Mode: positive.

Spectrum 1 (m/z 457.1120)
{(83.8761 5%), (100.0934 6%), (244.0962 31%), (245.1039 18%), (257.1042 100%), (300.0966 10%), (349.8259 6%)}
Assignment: The ion is C17H22N4O9P+. Likely class: Pteridines and derivatives. Confidence 0.97. RT 240 s.
Assigned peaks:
257.1042: C11H18N2O3P+
244.0962: C14H14NO3+

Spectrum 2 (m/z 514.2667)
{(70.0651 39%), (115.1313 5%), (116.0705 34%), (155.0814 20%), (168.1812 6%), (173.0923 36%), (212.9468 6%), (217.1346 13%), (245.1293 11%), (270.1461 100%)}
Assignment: The ion is C26H36N5O6+. Likely class: Polypeptides. Confidence 1.00. RT 243 s.
Assigned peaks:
270.1461: C14H22O5+•
245.1293: C14H17N2O2+
173.0923: C7H13N2O3+
155.0814: C7H11N2O2+
116.0705: C5H10NO2+
70.0651: C4H8N+

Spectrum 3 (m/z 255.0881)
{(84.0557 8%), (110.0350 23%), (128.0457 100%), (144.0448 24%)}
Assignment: The ion is C13H11N4O2+. Confidence 0.99. RT 247 s.
Assigned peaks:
144.0448: C9H6NO+
128.0457: C4H6N3O2+
110.0350: C4H4N3O+
84.0557: C3H6N3+

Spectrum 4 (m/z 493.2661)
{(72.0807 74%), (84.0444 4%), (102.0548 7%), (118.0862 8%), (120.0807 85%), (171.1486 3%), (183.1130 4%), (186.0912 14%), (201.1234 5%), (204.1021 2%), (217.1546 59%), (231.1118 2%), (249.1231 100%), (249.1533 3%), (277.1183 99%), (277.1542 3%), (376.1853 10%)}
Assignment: Likely formula C24H36N4O7 ([M+H]+, ion C24H37N4O7+). Likely class: Polypeptides. Confidence 1.00. RT 250 s.
Ranked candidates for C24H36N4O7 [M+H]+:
0.13 CC(C)C(NC(=O)C(NC(=O)C(CCC(=O)O)NC(=O)C(N)Cc1ccccc1)C(C)C)C(=O)O (in silico)
0.87 none of these
Assigned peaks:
376.1853: C19H26N3O5+
277.1183: C14H17N2O4+
249.1231: C13H17N2O3+
217.1546: C10H21N2O3+
201.1234: C9H17N2O3+
186.0912: C12H12NO+
120.0807: C8H10N+
118.0862: C5H12NO2+
102.0548: C4H8NO2+
72.0807: C4H10N+

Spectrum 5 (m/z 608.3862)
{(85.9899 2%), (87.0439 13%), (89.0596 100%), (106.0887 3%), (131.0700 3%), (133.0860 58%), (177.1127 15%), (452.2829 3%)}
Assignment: [M+NH4]+ of C26H54O14: HO-PEG13-OH, OCCOCCOCCOCCOCCOCCOCCOCCOCCOCCOCCOCCOCCO. Likely class: Organooxygen compounds. Confidence 0.97. RT 257 s.
Ranked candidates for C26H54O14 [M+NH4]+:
0.97 HO-PEG13-OH, OCCOCCOCCOCCOCCOCCOCCOCCOCCOCCOCCOCCOCCO
0.03 none of these
Assigned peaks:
177.1127: C8H17O4+ from *CCOCCOCCOCCO
89.0596: C4H9O2+ from *CCOCCO
87.0439: C4H7O2+

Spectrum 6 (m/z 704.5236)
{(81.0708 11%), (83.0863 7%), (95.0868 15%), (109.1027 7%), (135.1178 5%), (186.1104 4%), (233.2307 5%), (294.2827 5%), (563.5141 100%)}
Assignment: The ion is C38H75NO8P+. Likely class: Glycerophospholipids. Confidence 0.91. RT 261 s.
Assigned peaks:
563.5141: C33H72O4P+
83.0863: C6H11+
81.0708: C6H9+

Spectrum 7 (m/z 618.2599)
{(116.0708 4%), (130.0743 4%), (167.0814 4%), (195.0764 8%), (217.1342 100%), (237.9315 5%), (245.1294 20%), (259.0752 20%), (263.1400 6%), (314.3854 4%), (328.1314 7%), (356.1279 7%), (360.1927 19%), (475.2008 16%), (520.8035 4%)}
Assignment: Likely formula C29H39N5O8S ([M+H]+, ion C29H40N5O8S+). Likely class: Polypeptides. Confidence 0.97. RT 262 s.
Ranked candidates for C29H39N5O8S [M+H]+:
0.14 CS(=O)CCC(NC(=O)C1CCC(=O)N1)C(=O)N1CCCC1C(=O)NC(Cc1ccccc1)C(=O)N1CCCC1C(=O)O (in silico)
0.86 none of these
Assigned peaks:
475.2008: C23H31N4O5S+
356.1279: C15H22N3O5S+
328.1314: C14H22N3O4S+
217.1342: C13H17N2O+
195.0764: C9H11N2O3+
167.0814: C8H11N2O2+
116.0708: C5H10NO2+

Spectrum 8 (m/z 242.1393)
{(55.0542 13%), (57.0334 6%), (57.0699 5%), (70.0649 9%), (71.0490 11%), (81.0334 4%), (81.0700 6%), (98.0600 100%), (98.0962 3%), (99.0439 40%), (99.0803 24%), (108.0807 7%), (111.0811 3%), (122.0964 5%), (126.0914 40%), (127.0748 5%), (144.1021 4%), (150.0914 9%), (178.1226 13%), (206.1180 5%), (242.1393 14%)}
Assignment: The ion is C12H20NO4+. Confidence 1.00. RT 263 s.
Assigned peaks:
242.1393: precursor
206.1180: C12H16NO2+ (2 H2O lost)
178.1226: C11H16NO+ (CH2O2 + H2O lost)
150.0914: C9H12NO+ (C3H8O3 lost)
144.1021: C7H14NO2+ (C5H6O2 lost)
127.0748: C7H11O2+
126.0914: C7H12NO+
122.0964: C8H12N+
108.0807: C7H10N+
99.0803: C6H11O+
99.0439: C5H7O2+
98.0600: C5H8NO+
81.0700: C6H9+
81.0334: C5H5O+
71.0490: C4H7O+
70.0649: C4H8N+
57.0699: C4H9+
57.0334: C3H5O+
55.0542: C4H7+

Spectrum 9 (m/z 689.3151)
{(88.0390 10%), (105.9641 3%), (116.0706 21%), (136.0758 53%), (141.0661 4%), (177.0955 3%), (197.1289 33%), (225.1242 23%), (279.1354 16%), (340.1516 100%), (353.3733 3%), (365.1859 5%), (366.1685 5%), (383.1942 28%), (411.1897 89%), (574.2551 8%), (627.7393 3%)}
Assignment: Likely formula C32H44N6O11 ([M+H]+, ion C32H45N6O11+). Likely class: Polypeptides. Confidence 0.97. RT 264 s.
Assigned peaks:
365.1859: C22H25N2O3+
279.1354: C15H15N6+
225.1242: C11H17N2O3+
197.1289: C10H17N2O2+
136.0758: C8H10NO+
116.0706: C5H10NO2+
88.0390: C3H6NO2+

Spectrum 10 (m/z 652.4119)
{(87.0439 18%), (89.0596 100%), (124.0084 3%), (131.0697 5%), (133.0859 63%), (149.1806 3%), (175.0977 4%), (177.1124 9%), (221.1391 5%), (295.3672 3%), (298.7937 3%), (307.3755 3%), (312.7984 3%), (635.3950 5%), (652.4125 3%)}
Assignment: Level 3: C28H58O15 | [M+NH4]+ | HO-PEG14-OH or isomer | OCCOCCOCCOCCOCCOCCOCCOCCOCCOCCOCCOCCOCCOCCO. RT 266 s.
Assigned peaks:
652.4125: precursor
221.1391: C10H21O5+
177.1124: C8H17O4+
131.0697: C6H11O3+
89.0596: C4H9O2+
87.0439: C4H7O2+

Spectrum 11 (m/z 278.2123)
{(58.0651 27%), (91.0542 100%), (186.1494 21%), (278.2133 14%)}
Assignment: Likely formula C17H28NO2 ([M]+, ion C17H28NO2+). Likely class: Benzene and substituted derivatives. Confidence 0.91. RT 271 s.
Ranked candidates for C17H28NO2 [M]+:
0.24 C[N+](C)(CCCCCCCC(=O)O)Cc1ccccc1 (in silico)
0.76 none of these
Assigned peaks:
278.2133: precursor
186.1494: C10H20NO2+ (C7H8 lost)
91.0542: C7H7+
58.0651: C3H8N+

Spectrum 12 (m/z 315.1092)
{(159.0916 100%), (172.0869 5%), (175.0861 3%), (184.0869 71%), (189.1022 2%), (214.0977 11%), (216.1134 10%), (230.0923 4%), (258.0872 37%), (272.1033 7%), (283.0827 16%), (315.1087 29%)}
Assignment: Likely formula C15H14N4O4 ([M+H]+, ion C15H15N4O4+). Likely class: Pteridines and derivatives. Confidence 0.96. RT 284 s.
Assigned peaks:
315.1087: precursor
283.0827: C14H11N4O3+ (CH4O lost)
272.1033: C14H14N3O3+ (HNCO lost)
258.0872: C13H12N3O3+ (C2H3NO lost)
230.0923: C12H12N3O2+ (C3H3NO2 lost)
216.1134: C12H14N3O+ (C3HNO3 lost)
214.0977: C12H12N3O+
184.0869: C11H10N3+
172.0869: C10H10N3+
159.0916: C10H11N2+

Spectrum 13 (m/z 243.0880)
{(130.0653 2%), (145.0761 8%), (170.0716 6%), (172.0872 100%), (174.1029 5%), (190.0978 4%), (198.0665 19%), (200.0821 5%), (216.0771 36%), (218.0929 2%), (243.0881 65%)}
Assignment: C12H10N4O2, seen as [M+H]+. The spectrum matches lumichrome, c12cc(C)c(C)cc1nc1c(O)nc(O)nc1n2 (MSI level 2). RT 295 s.
Assigned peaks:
243.0881: precursor
216.0771: C11H10N3O2+ (HCN lost)
200.0821: C11H10N3O+ (HNCO lost)
198.0665: C11H8N3O+ (CH3NO lost)
172.0872: C10H10N3+ (C2HNO2 lost)
170.0716: C10H8N3+ (C2H3NO2 lost)
145.0761: C9H9N2+ (C3H2N2O2 lost)
130.0653: C9H8N+

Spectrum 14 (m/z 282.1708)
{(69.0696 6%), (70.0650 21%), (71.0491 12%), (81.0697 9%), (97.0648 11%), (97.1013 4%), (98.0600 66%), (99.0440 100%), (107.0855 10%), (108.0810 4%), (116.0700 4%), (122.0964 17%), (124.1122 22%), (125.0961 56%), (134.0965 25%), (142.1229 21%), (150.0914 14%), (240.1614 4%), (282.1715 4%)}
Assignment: The ion is C15H24NO4+. Confidence 0.98. RT 302 s.
Assigned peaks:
282.1715: precursor
150.0914: C9H12NO+
142.1229: C8H16NO+
134.0965: C9H12N+
125.0961: C8H13O+
124.1122: C8H14N+
122.0964: C8H12N+
108.0810: C7H10N+
107.0855: C8H11+
99.0440: C5H7O2+
98.0600: C5H8NO+
97.0648: C6H9O+
81.0697: C6H9+
71.0491: C4H7O+
70.0650: C4H8N+
69.0696: C5H9+

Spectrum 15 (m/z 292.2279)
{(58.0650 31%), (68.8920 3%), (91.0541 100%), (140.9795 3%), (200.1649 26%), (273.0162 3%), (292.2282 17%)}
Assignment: Likely formula C18H30NO2 ([M]+, ion C18H30NO2+). Likely class: Benzene and substituted derivatives. Confidence 0.92. RT 310 s.
Ranked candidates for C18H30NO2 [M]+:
0.13 C[N+](C)(CCCCCCCCC(=O)O)Cc1ccccc1 (in silico)
0.87 none of these
Assigned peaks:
292.2282: precursor
200.1649: C11H22NO2+ (C7H8 lost)
91.0541: C7H7+
58.0650: C3H8N+

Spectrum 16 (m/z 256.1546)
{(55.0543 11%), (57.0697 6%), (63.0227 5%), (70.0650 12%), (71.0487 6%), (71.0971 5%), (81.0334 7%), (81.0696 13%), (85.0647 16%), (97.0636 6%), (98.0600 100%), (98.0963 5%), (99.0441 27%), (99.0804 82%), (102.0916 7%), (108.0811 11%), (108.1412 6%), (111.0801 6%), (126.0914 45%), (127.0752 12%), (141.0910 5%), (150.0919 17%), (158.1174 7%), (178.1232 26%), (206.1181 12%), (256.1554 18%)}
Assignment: The ion is C13H22NO4+. Confidence 0.95. RT 322 s.
Assigned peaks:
256.1554: precursor
206.1181: C12H16NO2+ (CH6O2 lost)
178.1232: C11H16NO+ (C2H6O3 lost)
158.1174: C8H16NO2+ (C5H6O2 lost)
150.0919: C9H12NO+
141.0910: C8H13O2+
127.0752: C7H11O2+
126.0914: C7H12NO+
111.0801: C7H11O+
108.0811: C7H10N+
102.0916: C5H12NO+
99.0804: C6H11O+
99.0441: C5H7O2+
98.0963: C6H12N+
98.0600: C5H8NO+
85.0647: C5H9O+
81.0696: C6H9+
81.0334: C5H5O+
71.0487: C4H7O+
70.0650: C4H8N+
63.0227: C5H3+
57.0697: C4H9+
55.0543: C4H7+

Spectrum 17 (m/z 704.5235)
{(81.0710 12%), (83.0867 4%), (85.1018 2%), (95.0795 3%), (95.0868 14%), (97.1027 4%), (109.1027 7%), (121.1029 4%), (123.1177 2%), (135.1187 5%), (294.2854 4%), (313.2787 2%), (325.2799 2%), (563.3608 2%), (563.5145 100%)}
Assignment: The ion is C38H75NO8P+. Likely class: Glycerophospholipids. Confidence 0.91. RT 328 s.
Assigned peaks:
563.5145: C33H72O4P+

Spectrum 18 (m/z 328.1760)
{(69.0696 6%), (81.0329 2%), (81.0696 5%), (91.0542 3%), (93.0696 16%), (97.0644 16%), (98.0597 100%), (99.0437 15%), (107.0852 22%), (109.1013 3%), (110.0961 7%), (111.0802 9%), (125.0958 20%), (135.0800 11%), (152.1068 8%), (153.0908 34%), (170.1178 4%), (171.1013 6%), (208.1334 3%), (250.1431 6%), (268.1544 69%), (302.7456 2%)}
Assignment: The ion is C16H26NO6+. Confidence 0.97. RT 339 s.
Assigned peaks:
268.1544: C14H22NO4+ (C2H4O2 lost)
250.1431: C14H20NO3+ (C2H6O3 lost)
171.1013: C9H15O3+
153.0908: C9H13O2+
152.1068: C9H14NO+
135.0800: C9H11O+
125.0958: C8H13O+
111.0802: C7H11O+
110.0961: C7H12N+
107.0852: C8H11+
99.0437: C5H7O2+
98.0597: C5H8NO+
97.0644: C6H9O+
93.0696: C7H9+
81.0696: C6H9+
69.0696: C5H9+

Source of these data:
Source: Burkholderia
Acquired on: Orbitrap ID-X
Extract: methanol pellet extraction
Method: Orbitrap ID-X LC-MS/MS
Data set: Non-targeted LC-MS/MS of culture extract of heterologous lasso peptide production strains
